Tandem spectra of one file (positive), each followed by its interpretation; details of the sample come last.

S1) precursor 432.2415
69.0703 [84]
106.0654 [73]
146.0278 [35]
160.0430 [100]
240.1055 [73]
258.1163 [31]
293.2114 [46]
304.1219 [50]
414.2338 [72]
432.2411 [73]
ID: Likely formula C21H37NO6S ([M+H]+, ion C21H38NO6S+). Elutes at 4.1 min.

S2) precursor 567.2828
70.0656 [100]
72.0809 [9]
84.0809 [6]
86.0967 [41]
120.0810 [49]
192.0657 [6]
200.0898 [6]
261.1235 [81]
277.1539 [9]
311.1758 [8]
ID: Likely formula C30H38N4O7 ([M+H]+, ion C30H39N4O7+). Likely class: Carboxylic acids and derivatives. Elutes at 4.0 min.

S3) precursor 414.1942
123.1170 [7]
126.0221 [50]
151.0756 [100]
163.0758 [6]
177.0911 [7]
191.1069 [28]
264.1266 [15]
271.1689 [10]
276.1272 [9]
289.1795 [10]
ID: Likely formula C20H31NO6S ([M+H]+, ion C20H32NO6S+). Elutes at 4.0 min.
Possible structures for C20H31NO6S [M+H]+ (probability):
  0.21 Cc1c(O)cc2c(c1C)OC(C)(CCCC(C)C(=O)NCCS(=O)(=O)O)CC2 (in silico)
  0.79 something else

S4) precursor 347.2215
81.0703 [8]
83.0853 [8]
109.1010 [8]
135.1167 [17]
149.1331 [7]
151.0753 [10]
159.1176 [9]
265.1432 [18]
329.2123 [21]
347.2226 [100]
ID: Composition C21H31O4+; not identified further. Elutes at 4.3 min.

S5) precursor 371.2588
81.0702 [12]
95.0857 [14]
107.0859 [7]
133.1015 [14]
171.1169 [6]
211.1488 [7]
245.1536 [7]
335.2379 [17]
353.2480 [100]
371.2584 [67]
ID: Level 3: related to the [M+H-2H2O]+ ion of cholic acid, CC(CCC(=O)O)C1CCC2C3C(O)CC4CC(O)CCC4(C)C3CC(O)C12C, with -H2 (-2.0157 Da). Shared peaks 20, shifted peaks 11. That gives C24H35O3+. The scaffold is a hypothesis. Elutes at 3.9 min.

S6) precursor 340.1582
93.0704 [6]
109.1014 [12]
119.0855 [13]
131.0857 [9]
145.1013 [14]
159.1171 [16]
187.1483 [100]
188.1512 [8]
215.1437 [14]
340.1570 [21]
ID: Composition C17H26NO4S+; not identified further. Elutes at 3.6 min.

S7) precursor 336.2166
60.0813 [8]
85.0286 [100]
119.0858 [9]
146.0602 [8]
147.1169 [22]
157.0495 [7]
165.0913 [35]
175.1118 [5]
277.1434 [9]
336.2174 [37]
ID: Composition C19H30NO4+; not identified further. Likely class: Fatty Acyls. Elutes at 3.9 min.

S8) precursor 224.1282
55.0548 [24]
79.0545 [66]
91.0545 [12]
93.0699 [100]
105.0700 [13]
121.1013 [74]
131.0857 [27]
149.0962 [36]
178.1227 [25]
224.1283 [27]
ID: Composition C12H18NO3+; not identified further. Likely class: Carboxylic acids and derivatives. Elutes at 4.1 min.

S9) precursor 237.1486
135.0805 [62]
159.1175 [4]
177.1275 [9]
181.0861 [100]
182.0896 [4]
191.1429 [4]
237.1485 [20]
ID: Composition C14H21O3+; not identified further. Elutes at 3.9 min.

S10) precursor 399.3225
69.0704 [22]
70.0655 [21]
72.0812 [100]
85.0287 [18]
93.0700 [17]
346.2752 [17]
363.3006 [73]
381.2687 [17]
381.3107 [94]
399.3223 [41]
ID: Likely formula C22H42N2O4 ([M+H]+, ion C22H43N2O4+). Elutes at 4.1 min.

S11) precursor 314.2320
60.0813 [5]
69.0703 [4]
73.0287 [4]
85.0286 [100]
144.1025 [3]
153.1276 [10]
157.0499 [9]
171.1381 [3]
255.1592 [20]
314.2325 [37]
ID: Lipid CAR 10:1 (C17H32NO4, [M]+), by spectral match. Elutes at 4.2 min.

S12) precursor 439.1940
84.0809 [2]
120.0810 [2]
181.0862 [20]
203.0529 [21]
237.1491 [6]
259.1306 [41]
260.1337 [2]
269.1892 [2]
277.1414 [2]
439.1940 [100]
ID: Likely formula C20H32O9 ([M+Na]+, ion C20H32NaO9+). Elutes at 3.9 min.

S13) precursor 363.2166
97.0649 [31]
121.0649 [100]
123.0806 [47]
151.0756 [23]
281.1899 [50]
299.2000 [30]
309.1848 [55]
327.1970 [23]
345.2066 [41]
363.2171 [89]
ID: Likely formula C21H30O5 ([M+H]+, ion C21H31O5+). Likely class: Steroids and steroid derivatives. Elutes at 4.0 min.
Possible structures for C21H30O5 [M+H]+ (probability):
  0.13 Hydrocortisone, CC12CCC(=O)C=C1CCC1C2C(O)CC2(C)C1CCC2(O)C(=O)CO
  0.07 6-Hydroxycorticosterone, CC12CCC(=O)C=C1C(O)CC1C2C(O)CC2(C)C(C(=O)CO)CCC12
  0.06 CC12CCC(=O)C=C1CCC1C2C(O)CC2(C=O)C(C(O)CO)CCC12
  0.05 CC12CCC(=O)C=C1CCC1C2C(O)CC2(C)C(C(=O)C(O)O)CCC12
  0.69 something else

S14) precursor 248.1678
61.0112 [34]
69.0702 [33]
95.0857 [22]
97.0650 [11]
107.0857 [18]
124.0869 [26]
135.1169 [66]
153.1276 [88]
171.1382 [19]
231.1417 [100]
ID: Composition C12H26NO2S+; not identified further. Elutes at 4.1 min.

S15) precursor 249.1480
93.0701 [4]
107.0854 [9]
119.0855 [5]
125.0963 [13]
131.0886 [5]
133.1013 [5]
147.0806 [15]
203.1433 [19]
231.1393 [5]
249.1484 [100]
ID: Likely formula C15H20O3 ([M+H]+, ion C15H21O3+). Likely class: Prenol lipids. Elutes at 4.3 min.

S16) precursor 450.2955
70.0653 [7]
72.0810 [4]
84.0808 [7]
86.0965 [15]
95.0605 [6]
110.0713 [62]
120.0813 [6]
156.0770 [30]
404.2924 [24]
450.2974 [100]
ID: Best ion formula, uncertain: C24H40N3O5+. Elutes at 3.9 min.

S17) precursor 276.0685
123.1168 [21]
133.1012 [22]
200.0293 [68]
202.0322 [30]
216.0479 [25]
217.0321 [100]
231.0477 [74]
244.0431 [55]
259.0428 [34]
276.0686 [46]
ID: Composition C14H14NO3S+; not identified further. Elutes at 4.2 min.

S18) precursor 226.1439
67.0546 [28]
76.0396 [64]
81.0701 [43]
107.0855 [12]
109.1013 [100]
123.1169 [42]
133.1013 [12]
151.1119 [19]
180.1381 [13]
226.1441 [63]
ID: Composition C12H20NO3+; not identified further. Likely class: Carboxylic acids and derivatives. Elutes at 4.1 min.

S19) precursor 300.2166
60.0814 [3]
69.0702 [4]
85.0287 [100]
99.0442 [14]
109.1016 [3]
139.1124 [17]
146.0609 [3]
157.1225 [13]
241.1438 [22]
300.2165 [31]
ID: CAR 9:1, C16H29NO4, [M+H]+; acylcarnitine by its class-specific fragments. Elutes at 3.9 min.

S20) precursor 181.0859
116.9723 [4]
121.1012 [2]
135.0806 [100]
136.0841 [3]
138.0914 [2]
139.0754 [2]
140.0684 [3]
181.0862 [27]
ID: Likely formula C10H12O3 ([M+H]+, ion C10H13O3+). Elutes at 3.9 min.

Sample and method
Sample origin: Mus musculus
MS platform: Q Exactive
Run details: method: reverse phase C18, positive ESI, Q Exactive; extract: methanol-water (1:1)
Dataset: ABX 3D Mouse Plates 1-16
